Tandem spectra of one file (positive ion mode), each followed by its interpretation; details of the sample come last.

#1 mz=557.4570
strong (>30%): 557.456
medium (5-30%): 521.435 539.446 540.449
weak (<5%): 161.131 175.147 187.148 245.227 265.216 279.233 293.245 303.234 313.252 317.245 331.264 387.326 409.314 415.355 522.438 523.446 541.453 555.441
The ion is C36H61O4+. Likely class: Fatty Acyls. (p = 0.98). Eluted at 4.5 min.
Peak assignments: m/z 161.131 C12H17+ | m/z 175.147 C13H19+ | m/z 187.148 C14H19+ | m/z 245.227 C18H29+ | m/z 265.216 C17H29O2+ | m/z 279.233 C18H31O2+ | m/z 293.245 C19H33O2+ | m/z 313.252 C22H33O+ | m/z 317.245 C21H33O2+ | m/z 331.264 C22H35O2+ | m/z 387.326 C26H43O2+ | m/z 415.355 C28H47O2+ | m/z 521.435 C36H57O2+ | m/z 539.446 C36H59O3+ | m/z 557.456 C36H61O4+ precursor

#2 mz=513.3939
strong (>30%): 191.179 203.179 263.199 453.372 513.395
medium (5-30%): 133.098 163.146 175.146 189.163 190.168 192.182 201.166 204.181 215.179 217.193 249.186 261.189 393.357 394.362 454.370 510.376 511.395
The ion is C33H53O4+. Likely class: Prenol lipids. (p = 1.00). Eluted at 5.7 min.
Peak assignments: m/z 163.146 C12H19+ | m/z 175.146 C13H19+ | m/z 189.163 C14H21+ | m/z 191.179 C14H23+ | m/z 203.179 C15H23+ | m/z 215.179 C16H23+ | m/z 217.193 C16H25+ | m/z 249.186 C16H25O2+ | m/z 263.199 C17H27O2+ | m/z 453.372 C31H49O2+ | m/z 513.395 C33H53O4+ precursor

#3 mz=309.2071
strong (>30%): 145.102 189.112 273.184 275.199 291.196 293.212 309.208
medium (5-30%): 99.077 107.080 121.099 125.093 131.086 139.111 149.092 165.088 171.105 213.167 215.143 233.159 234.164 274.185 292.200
The ion is C18H29O4+. (p = 0.93). Eluted at 3.7 min.
Peak assignments: m/z 121.099 C9H13+ | m/z 131.086 C10H11+ | m/z 139.111 C9H15O+ | m/z 145.102 C11H13+ | m/z 189.112 C9H17O4+ | m/z 215.143 C15H19O+ | m/z 273.184 C18H25O2+ | m/z 291.196 C18H27O3+ | m/z 309.208 C18H29O4+ precursor

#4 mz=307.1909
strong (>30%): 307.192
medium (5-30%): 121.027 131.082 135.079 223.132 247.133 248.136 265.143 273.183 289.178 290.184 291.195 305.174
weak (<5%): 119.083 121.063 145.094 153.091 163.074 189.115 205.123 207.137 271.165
Tentative composition C18H27O4+. (p = 0.81). Eluted at 3.3 min.
Peak assignments: m/z 119.083 C9H11+ | m/z 121.027 C7H5O2+ | m/z 121.063 C8H9O+ | m/z 135.079 C9H11O+ | m/z 153.091 C9H13O2+ | m/z 163.074 C10H11O2+ | m/z 205.123 C13H17O2+ | m/z 207.137 C13H19O2+ | m/z 223.132 C13H19O3+ | m/z 247.133 C15H19O3+ | m/z 265.143 C15H21O4+ | m/z 289.178 C18H25O3+ | m/z 307.192 C18H27O4+ precursor

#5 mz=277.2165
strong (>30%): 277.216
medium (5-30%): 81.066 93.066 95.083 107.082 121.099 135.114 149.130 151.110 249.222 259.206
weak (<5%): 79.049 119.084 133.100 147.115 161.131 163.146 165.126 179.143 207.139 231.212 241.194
The ion is C18H29O2+. (p = 1.00). Eluted at 4.6 min.
Peak assignments: m/z 119.084 C9H11+ | m/z 133.100 C10H13+ | m/z 147.115 C11H15+ | m/z 151.110 C10H15O+ | m/z 161.131 C12H17+ | m/z 163.146 C12H19+ | m/z 165.126 C11H17O+ | m/z 179.143 C12H19O+ | m/z 207.139 C13H19O2+ | m/z 231.212 C17H27+ | m/z 241.194 C18H25+ | m/z 249.222 C17H29O+ | m/z 259.206 C18H27O+ | m/z 277.216 C18H29O2+ precursor

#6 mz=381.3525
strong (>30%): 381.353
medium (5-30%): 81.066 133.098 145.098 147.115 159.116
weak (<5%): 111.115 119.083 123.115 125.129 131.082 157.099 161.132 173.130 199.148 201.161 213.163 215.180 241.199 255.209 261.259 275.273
The ion is C28H45+. Likely class: Steroids and steroid derivatives. (p = 0.97). Eluted at 5.8 min.
Peak assignments: m/z 111.115 C8H15+ | m/z 123.115 C9H15+ | m/z 147.115 C11H15+ | m/z 159.116 C12H15+ | m/z 161.132 C12H17+ | m/z 173.130 C13H17+ | m/z 199.148 C15H19+ | m/z 201.161 C15H21+ | m/z 213.163 C16H21+ | m/z 215.180 C16H23+ | m/z 255.209 C19H27+ | m/z 261.259 C19H33+ | m/z 275.273 C20H35+ | m/z 381.353 C28H45+ precursor

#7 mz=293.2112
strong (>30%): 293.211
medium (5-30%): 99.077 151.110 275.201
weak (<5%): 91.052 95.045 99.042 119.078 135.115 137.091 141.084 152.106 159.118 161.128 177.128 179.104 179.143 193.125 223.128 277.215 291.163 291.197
The ion is C18H29O3+. (p = 0.92). Eluted at 4.3 min.
Structure candidates for C18H28O3 [M+H]+, most likely first: 10% Mueggelone, CCC=CCC1OC1C=CC1CCCCCCCC(=O)O1 | 8% 12,13(S)-EOTrE, CCC=CCC1OC1=CC=CCCCCCCCC(=O)O | 82% something else
Peak assignments: m/z 135.115 C10H15+ | m/z 151.110 C10H15O+ | m/z 159.118 C12H15+ | m/z 177.128 C12H17O+ | m/z 179.104 C11H15O2+ | m/z 179.143 C12H19O+ | m/z 275.201 C18H27O2+ | m/z 293.211 C18H29O3+ precursor

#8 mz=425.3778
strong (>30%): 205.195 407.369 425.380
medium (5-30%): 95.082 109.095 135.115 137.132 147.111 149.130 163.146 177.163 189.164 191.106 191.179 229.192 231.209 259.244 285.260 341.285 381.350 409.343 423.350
The ion is C30H49O+. (p = 0.96). Eluted at 5.9 min.
Peak assignments: m/z 135.115 C10H15+ | m/z 137.132 C10H17+ | m/z 149.130 C11H17+ | m/z 163.146 C12H19+ | m/z 177.163 C13H21+ | m/z 189.164 C14H21+ | m/z 191.179 C14H23+ | m/z 205.195 C15H25+ | m/z 229.192 C17H25+ | m/z 231.209 C17H27+ | m/z 259.244 C19H31+ | m/z 341.285 C24H37O+ | m/z 381.350 C28H45+ | m/z 407.369 C30H47+ | m/z 409.343 C29H45O+ | m/z 425.380 C30H49O+ precursor

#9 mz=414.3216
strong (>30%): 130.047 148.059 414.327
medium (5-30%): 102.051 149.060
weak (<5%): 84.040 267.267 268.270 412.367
Putatively Glu-C18:0 (C23H43NO5, [M+H]+): CCCCCCCCCCCCCCCCCC(=O)NC(CCC(=O)O)C(=O)O The spectrum does not place double bonds or branches. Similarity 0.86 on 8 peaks. Eluted at 5.1 min.
Peak assignments: m/z 148.059 C5H10NO4+ | m/z 267.267 C18H35O+

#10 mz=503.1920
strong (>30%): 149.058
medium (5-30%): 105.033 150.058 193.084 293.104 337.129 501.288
C26H31O10+; most likely C26H30O10 as [M+H]+. No structure assigned. (p = 0.96). Eluted at 4.2 min.
Structure candidates for C26H30O10 [M+H]+, most likely first: 22% O=C(CCC(=O)OCCOCCOC(=O)c1ccccc1)OCCOCCOC(=O)c1ccccc1 (in silico) | 78% something else
Peak assignments: m/z 105.033 C7H5O+ | m/z 149.058 C9H9O2+ | m/z 193.084 C11H13O3+ | m/z 293.104 C15H17O6+ | m/z 337.129 C17H21O7+

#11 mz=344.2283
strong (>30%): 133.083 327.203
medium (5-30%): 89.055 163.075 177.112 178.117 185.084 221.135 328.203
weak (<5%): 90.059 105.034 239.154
[M+NH4]+ of C14H30O8: heptaethylene glycol, OCCOCCOCCOCCOCCOCCOCCO. Likely class: Organooxygen compounds. (p = 0.90). Eluted at 2.3 min.
Structure candidates for C14H30O8 [M+NH4]+, most likely first: 90% heptaethylene glycol, OCCOCCOCCOCCOCCOCCOCCO | 10% something else
Peak assignments: m/z 105.034 C7H5O+ | m/z 163.075 C10H11O2+ | m/z 177.112 C8H17O4+ | m/z 327.203 C14H31O8+

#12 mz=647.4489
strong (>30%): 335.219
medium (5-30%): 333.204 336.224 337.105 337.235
The ion is C36H64NaO8+. (p = 0.98). Eluted at 4.1 min.

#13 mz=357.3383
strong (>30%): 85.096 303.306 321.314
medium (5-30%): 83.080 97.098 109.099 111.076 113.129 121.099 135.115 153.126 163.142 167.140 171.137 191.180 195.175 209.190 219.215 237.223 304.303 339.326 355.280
C22H45O3+; most likely C22H44O3 as [M+H]+. No structure assigned. Likely class: Fatty Acyls. (p = 0.96). Eluted at 5.4 min.
Peak assignments: m/z 109.099 C8H13+ | m/z 135.115 C10H15+ | m/z 153.126 C10H17O+ | m/z 171.137 C10H19O2+ | m/z 191.180 C14H23+ | m/z 195.175 C13H23O+ | m/z 303.306 C22H39+ | m/z 321.314 C22H41O+ | m/z 339.326 C22H43O2+

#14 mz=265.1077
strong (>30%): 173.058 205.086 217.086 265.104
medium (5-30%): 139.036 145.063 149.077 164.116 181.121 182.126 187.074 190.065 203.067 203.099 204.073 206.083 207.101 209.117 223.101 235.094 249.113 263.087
The ion is C14H17O5+. (p = 1.00). Eluted at 2.5 min.
Structure candidates for C14H16O5 [M+H]+, most likely first: 13% COC(=O)C=CC=Cc1cc(OC)c(O)c(OC)c1 | 87% something else
Peak assignments: m/z 145.063 C10H9O+ | m/z 173.058 C11H9O2+ | m/z 181.121 C11H17O2+ | m/z 187.074 C12H11O2+ | m/z 205.086 C12H13O3+ | m/z 207.101 C12H15O3+ | m/z 209.117 C12H17O3+ | m/z 217.086 C13H13O3+ | m/z 235.094 C13H15O4+ | m/z 265.104 C14H17O5+ precursor

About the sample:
Sample origin: Homo sapiens
Instrument: maXis
Study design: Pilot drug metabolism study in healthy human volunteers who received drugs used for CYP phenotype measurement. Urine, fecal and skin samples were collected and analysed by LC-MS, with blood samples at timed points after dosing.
Run details: clinical group: healthy; material: skin
Title: DrugMetabolism
Keywords: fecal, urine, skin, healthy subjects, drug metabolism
